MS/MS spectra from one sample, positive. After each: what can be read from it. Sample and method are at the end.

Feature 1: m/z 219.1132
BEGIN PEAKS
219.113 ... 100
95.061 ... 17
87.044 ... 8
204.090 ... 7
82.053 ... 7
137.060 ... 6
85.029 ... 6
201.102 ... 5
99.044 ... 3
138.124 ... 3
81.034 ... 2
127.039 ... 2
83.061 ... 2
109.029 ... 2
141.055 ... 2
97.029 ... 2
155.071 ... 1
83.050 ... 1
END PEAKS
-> Ion C12H15N2O2+, likely [M+H]+ of C12H14N2O2; structure open. tR 135 s.
Chance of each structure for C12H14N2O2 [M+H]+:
COc1cc(CCc2cnc[nH]2)ccc1O (in silico) 13%
other 87%

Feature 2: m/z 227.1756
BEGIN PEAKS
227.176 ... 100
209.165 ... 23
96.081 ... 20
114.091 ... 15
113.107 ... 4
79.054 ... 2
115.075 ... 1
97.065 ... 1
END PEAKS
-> Ion formula C12H23N2O2+; adduct and structure open. tR 147 s.

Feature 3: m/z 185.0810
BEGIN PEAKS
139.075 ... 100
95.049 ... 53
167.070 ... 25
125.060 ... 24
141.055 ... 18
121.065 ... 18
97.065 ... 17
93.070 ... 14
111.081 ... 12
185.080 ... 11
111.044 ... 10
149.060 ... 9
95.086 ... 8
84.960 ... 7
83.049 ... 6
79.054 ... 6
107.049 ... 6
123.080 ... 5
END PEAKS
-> Ion C9H13O4+, likely [M+H]+ of C9H12O4; structure open. tR 149 s.

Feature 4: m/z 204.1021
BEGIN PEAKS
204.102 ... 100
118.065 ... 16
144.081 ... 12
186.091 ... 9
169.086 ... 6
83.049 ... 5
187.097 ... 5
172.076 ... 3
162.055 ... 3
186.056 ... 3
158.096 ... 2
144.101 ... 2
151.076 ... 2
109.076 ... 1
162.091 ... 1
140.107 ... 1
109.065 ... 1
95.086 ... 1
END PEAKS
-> Ion formula C12H14NO2+; adduct and structure open. tR 150 s.

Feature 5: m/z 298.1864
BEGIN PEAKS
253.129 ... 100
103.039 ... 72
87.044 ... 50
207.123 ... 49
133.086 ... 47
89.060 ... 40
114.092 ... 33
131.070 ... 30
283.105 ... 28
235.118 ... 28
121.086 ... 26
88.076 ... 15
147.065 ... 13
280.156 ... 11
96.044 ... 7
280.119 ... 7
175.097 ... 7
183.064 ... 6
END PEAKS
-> Ion formula C12H28NO7+; adduct and structure open. Likely class: Carboxylic acids and derivatives. tR 151 s.

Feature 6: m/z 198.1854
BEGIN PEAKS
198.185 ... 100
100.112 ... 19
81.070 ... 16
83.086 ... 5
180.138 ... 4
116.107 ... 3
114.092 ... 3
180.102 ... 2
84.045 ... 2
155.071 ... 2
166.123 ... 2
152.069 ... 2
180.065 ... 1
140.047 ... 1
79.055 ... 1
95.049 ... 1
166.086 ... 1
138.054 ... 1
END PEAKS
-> Ion C12H24NO+, likely [M+H]+ of C12H23NO; structure open. tR 152 s.

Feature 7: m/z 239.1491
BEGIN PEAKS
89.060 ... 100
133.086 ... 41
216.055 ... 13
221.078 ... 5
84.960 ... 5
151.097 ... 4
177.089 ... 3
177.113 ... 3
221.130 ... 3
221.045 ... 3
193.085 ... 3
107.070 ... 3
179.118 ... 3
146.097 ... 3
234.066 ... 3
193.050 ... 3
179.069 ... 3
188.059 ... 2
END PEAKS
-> Ion formula C10H23O6+; adduct and structure open. Likely class: Organooxygen compounds. Possibly formed in the source. tR 153 s.

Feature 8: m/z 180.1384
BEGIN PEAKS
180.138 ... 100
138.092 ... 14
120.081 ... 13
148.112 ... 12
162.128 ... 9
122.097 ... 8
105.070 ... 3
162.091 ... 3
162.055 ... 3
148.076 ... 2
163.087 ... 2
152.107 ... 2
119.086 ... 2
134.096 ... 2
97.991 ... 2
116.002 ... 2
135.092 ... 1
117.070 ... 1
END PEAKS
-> Ion formula C11H18NO+; adduct and structure open. Possibly formed in the source. tR 153 s.

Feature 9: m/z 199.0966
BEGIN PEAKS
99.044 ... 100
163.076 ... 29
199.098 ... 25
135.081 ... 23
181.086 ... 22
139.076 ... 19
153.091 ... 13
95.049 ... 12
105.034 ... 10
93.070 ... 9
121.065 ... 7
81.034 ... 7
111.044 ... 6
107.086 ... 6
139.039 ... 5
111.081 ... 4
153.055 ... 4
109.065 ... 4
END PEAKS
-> Ion C10H15O4+, likely [M+H]+ of C10H14O4; structure open. tR 154 s.
Chance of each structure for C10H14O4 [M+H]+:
1-(2-methyl-5-oxooxolan-2-yl)pentane-1,4-dione, CC(=O)CCC(=O)C1(C)CCC(=O)O1 20%
other 80%

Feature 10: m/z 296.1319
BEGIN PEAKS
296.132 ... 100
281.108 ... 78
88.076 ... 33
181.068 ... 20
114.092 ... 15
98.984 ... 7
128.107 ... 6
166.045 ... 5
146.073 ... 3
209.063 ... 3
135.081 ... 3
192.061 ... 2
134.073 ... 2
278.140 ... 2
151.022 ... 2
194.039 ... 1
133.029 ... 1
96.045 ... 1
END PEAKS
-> Ion C15H22NO3S+, likely [M+H]+ of C15H21NO3S; structure open. Likely class: Benzene and substituted derivatives. tR 156 s.
Chance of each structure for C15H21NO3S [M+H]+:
CS(=O)c1ccc(C(=O)C(C)(C)N2CCOCC2)cc1 (in silico) 22%
other 78%

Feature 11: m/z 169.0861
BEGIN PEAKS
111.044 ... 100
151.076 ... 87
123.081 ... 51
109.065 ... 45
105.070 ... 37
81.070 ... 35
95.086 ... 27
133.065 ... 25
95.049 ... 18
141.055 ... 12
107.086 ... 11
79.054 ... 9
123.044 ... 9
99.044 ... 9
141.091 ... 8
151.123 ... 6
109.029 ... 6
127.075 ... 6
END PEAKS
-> Ion formula C9H13O3+; adduct and structure open. tR 159 s.
Chance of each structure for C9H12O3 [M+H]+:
3-methyl-2-(3-oxobutyl)-2H-furan-5-one, CC(=O)CCC1OC(=O)C=C1C 16%
Epoxyoxophorone, CC1(C)CC(=O)C2OC2(C)C1=O 4%
2-(3-oxobutyl)cyclopentane-1,3-dione, CC(=O)CCC1C(=O)CCC1=O 3%
CC(=O)CCC1=C(C)COC1=O (in silico) 3%
other 74%

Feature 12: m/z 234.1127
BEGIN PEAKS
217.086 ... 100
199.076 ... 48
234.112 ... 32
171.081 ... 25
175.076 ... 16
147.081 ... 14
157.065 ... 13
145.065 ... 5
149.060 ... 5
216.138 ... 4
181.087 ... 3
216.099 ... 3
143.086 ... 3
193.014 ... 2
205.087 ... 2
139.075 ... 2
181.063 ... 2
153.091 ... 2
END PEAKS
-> Ion formula C13H16NO3+; adduct and structure open. Possibly formed in the source. tR 166 s.

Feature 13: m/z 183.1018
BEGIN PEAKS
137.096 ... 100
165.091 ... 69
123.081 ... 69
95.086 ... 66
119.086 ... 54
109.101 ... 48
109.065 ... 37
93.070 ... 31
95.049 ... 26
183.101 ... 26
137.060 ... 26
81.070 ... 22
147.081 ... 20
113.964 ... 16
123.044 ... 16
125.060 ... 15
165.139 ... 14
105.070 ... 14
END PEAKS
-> Ion formula C10H15O3+; adduct and structure open. tR 176 s.

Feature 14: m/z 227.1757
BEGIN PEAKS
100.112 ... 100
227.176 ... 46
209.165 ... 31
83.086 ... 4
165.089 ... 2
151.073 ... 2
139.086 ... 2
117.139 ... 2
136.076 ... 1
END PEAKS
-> Ion formula C12H23N2O2+; adduct and structure open. tR 177 s.

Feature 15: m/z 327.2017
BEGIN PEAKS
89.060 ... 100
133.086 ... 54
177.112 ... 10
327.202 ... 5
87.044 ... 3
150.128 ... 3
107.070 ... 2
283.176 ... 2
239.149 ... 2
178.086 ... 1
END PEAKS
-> Ion formula C14H31O8+; adduct and structure open. Likely class: Organooxygen compounds. tR 193 s.

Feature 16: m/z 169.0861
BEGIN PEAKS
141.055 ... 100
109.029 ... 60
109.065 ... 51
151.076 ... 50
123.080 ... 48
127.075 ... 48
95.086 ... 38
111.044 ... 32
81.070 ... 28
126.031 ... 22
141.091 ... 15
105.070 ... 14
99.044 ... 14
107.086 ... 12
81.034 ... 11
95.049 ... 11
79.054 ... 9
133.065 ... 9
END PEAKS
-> Ion formula C9H13O3+; adduct and structure open. tR 195 s.

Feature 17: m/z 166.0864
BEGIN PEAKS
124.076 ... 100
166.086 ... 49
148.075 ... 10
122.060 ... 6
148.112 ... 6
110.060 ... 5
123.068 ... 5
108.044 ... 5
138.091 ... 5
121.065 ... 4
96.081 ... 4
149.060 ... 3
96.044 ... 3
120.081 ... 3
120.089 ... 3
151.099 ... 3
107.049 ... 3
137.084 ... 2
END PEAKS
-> Ion formula C9H12NO2+; adduct and structure open. tR 196 s.

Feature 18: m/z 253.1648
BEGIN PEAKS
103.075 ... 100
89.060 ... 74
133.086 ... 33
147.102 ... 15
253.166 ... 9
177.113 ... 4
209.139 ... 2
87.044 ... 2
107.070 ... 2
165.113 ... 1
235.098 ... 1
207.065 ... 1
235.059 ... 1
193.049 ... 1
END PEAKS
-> Ion formula C11H25O6+; adduct and structure open. Likely class: Organooxygen compounds. tR 197 s.

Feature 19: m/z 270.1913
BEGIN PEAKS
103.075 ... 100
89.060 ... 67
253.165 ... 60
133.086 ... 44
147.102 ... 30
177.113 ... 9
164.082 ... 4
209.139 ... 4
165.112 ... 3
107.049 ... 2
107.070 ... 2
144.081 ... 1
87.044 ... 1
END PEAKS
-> [M+NH4]+ of C11H24O6: 2,5,8,11,14-Pentaoxahexadecan-16-ol, COCCOCCOCCOCCOCCO. Likely class: Organooxygen compounds. tR 198 s.
Chance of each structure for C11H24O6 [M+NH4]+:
2,5,8,11,14-Pentaoxahexadecan-16-ol, COCCOCCOCCOCCOCCO 95%
other 5%

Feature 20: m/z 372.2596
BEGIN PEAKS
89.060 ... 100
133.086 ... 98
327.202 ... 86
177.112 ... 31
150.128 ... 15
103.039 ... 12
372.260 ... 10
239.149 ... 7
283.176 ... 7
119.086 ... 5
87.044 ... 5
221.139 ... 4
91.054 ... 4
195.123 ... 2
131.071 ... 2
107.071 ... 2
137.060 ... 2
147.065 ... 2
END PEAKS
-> Ion C16H38NO8+, likely [M+NH4]+ of C16H34O8; structure open. Likely class: Organooxygen compounds. tR 200 s.
Chance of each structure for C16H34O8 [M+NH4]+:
CCOCCOCCOCCOCCOCCOCCOCCO 20%
other 80%

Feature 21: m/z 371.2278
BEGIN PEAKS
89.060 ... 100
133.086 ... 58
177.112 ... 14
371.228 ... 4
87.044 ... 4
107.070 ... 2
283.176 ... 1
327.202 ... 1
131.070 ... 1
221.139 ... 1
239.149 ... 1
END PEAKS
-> Ion formula C16H35O9+; adduct and structure open. Likely class: Organooxygen compounds. tR 213 s.

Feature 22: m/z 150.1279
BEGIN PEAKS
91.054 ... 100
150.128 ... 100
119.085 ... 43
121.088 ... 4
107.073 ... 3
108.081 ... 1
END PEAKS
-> Ion formula C10H16N+; adduct and structure open. Likely class: Benzene and substituted derivatives. tR 214 s.

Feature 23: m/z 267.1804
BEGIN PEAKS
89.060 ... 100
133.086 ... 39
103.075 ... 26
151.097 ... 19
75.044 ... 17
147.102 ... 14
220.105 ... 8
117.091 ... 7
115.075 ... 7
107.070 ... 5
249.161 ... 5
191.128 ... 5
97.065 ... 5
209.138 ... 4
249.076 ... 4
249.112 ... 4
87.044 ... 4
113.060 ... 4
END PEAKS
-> Ion C12H27O6+, likely [M+H]+ of C12H26O6; structure open. tR 217 s.

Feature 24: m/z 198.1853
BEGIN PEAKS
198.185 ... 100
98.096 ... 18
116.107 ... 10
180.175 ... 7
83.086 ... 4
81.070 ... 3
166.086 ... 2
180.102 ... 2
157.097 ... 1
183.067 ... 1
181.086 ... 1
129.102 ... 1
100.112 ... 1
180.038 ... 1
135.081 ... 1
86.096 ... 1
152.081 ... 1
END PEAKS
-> Ion C12H24NO+, likely [M+H]+ of C12H23NO; structure open. Likely class: Organooxygen compounds. tR 218 s.
Chance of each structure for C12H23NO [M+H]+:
2-(cyclohexylamino)cyclohexan-1-ol, OC1CCCCC1NC1CCCCC1 45%
other 55%

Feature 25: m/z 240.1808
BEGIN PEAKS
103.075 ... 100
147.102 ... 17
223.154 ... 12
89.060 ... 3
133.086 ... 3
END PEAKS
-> [M+NH4]+ of C10H22O5: Tetraglyme, COCCOCCOCCOCCOC. Likely class: Organooxygen compounds. tR 220 s.
Chance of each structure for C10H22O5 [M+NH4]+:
Tetraglyme, COCCOCCOCCOCCOC 97%
other 3%

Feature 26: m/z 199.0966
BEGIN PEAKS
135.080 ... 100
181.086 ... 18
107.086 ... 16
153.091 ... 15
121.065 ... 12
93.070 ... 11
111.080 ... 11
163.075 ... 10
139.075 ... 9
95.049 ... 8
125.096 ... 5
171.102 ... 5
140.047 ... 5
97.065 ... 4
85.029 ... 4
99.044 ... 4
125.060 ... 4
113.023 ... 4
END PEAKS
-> Ion C10H15O4+, likely [M+H]+ of C10H14O4; structure open. tR 224 s.

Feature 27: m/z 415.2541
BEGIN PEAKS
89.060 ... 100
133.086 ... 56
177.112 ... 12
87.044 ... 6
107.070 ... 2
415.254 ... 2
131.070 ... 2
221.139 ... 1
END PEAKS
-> [M+H]+ of C18H38O10. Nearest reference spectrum Nonaethylene glycol, O(CCOCCO)CCOCCOCCOCCOCCOCCOCCO; the fit is partial, so an isomer is as likely. Compound class: Organic oxygen compounds > Organooxygen compounds. tR 229 s.

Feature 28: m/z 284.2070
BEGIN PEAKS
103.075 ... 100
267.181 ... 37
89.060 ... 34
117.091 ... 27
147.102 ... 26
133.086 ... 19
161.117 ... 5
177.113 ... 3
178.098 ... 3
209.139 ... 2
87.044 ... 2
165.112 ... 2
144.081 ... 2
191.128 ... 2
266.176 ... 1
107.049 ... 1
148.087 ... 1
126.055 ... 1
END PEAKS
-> Ion C12H30NO6+, likely [M+NH4]+ of C12H26O6; structure open. tR 232 s.
Chance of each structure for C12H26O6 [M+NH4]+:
3,6,9,12,15-Pentaoxaheptadecan-1-ol, CCOCCOCCOCCOCCOCCO 30%
other 70%

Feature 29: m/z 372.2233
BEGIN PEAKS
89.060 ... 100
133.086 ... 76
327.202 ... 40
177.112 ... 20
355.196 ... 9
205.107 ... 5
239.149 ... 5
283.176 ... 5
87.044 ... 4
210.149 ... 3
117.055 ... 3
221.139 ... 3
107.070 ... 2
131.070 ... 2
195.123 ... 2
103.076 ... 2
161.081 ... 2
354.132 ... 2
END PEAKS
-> Ion C15H34NO9+, likely [M+NH4]+ of C15H30O9; structure open. tR 238 s.
Chance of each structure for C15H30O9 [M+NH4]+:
O=C(O)CCOCCOCCOCCOCCOCCOCCO 43%
COC(=O)COCCOCCOCCOCCOCCOCCO 9%
other 48%

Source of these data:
Source given for the study: environmental samples
Acquired on: Q Exactive
Preparation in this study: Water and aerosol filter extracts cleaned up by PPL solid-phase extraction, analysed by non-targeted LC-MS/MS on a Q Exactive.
Material: aerosol filter extract
Dataset: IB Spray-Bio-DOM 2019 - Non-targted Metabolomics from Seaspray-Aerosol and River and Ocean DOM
